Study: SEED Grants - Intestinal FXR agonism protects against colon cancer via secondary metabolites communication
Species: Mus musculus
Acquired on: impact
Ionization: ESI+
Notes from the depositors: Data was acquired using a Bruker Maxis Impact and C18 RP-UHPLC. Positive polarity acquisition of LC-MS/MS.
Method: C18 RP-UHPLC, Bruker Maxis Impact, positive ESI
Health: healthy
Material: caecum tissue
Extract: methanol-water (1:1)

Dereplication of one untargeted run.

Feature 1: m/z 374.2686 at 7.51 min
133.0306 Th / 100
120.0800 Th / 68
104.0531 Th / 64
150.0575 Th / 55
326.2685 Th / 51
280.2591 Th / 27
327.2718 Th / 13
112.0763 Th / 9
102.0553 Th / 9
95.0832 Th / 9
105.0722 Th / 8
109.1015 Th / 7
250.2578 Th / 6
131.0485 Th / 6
Ion C20H40NO3S+, likely [M+H]+ of C20H39NO3S; structure open. Likely class: Carboxylic acids and derivatives. Confidence 0.95.

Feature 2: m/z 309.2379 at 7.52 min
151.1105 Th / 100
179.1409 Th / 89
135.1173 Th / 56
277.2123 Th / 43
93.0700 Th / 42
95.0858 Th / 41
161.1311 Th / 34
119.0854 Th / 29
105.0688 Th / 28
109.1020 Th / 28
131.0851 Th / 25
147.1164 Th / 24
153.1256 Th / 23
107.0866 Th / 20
The ion is C19H33O3+. Confidence 1.00.

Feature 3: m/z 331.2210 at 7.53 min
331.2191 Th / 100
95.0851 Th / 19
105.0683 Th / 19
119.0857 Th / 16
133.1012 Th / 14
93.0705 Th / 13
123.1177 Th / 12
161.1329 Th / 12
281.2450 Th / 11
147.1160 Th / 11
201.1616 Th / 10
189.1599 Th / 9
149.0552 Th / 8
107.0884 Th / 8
The ion is C19H32NaO3+. This ion alone may not settle the call. Confidence 0.97.

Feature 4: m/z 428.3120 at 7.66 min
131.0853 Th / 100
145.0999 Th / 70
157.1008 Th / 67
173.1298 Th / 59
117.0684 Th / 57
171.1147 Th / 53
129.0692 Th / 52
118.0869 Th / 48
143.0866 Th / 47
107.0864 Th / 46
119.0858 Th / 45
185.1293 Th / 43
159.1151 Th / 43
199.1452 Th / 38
Tentative: FA 22:6 amide of valine (C27H41NO3, [M+H]+). Belongs to N-acyl amide.

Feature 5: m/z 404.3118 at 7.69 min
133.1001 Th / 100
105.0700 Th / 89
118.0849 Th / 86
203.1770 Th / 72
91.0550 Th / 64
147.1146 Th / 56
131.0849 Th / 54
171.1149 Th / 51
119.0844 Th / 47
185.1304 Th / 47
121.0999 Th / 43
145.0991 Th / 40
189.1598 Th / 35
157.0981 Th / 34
Level 3: related to FA 20:4 amide of glycine, with +C3H6 (+42.0470 Da). Formula C25H41NO3, [M+H]+. Most simply C3H6 more (longer chain), position undetermined.

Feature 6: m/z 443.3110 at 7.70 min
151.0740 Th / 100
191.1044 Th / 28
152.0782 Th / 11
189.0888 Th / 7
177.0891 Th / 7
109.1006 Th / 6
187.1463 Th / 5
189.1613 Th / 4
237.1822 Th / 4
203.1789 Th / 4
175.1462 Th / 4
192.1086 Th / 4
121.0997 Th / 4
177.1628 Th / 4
Ion C28H43O4+, likely [M+H]+ of C28H42O4; structure open. Confidence 0.73.
Possible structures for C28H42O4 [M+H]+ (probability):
  0.15 COC(=O)C(C)CCCC(C)=CCCC(C)=CCCC1(C)CCc2cc(O)cc(C)c2O1
  0.11 CC(=CCCC(C)=CCCC1(C)CCc2cc(O)c(C)c(C)c2O1)CCC=C(CO)CO
  0.05 CC(=CCCC(C)=CCCC1(C)CCc2c(C)c(O)cc(C)c2O1)CCC=C(CO)CO
  0.03 CC(=CCCC1(C)CCc2c(C)c(O)cc(C)c2O1)CCC=C(C)CCCC(C)C(=O)O
  0.66 other

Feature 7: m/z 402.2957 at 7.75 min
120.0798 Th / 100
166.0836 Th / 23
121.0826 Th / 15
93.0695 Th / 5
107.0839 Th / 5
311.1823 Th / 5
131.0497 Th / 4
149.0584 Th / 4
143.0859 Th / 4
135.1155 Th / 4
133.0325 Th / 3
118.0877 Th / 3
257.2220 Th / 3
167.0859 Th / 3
Ion C25H40NO3+, likely [M+H]+ of C25H39NO3; structure open. Likely class: Carboxylic acids and derivatives. Confidence 0.96.

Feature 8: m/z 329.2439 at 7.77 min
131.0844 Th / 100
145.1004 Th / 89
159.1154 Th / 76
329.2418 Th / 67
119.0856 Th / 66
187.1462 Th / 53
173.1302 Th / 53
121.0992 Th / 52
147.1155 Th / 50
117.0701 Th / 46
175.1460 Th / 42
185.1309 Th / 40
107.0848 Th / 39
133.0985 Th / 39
Formula C20H34O2 ([M+Na]+), rings plus double bonds: 4. No structure assigned.

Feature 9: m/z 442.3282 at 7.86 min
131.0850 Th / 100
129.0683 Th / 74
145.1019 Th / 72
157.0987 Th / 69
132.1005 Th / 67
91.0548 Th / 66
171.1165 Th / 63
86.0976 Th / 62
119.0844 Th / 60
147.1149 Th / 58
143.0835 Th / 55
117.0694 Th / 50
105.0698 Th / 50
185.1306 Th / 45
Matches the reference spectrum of FA 22:6 amide of leucine: C28H43NO3, ion [M+H]+. The chain is known only by its carbons and double bonds. Belongs to N-acyl amide.

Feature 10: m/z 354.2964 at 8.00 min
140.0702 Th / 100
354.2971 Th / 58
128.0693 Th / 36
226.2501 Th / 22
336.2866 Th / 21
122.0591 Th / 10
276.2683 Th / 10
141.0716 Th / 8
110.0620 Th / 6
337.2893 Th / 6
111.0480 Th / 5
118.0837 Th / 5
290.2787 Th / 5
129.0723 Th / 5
The ion is C21H40NO3+. Confidence 0.99.

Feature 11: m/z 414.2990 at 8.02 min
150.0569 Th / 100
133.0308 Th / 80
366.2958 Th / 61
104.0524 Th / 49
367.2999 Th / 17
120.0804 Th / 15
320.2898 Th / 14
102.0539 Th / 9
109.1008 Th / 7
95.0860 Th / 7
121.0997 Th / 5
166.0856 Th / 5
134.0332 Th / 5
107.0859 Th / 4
The ion is C23H44NO3S+. Likely class: Carboxylic acids and derivatives. Confidence 1.00.

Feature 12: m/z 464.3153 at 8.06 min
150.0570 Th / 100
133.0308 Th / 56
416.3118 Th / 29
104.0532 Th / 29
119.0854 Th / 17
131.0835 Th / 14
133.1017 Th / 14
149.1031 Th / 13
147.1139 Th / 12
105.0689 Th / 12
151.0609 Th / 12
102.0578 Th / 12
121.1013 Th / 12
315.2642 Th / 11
Ion C27H46NO3S+, likely [M+H]+ of C27H45NO3S; structure open. Confidence 0.94.
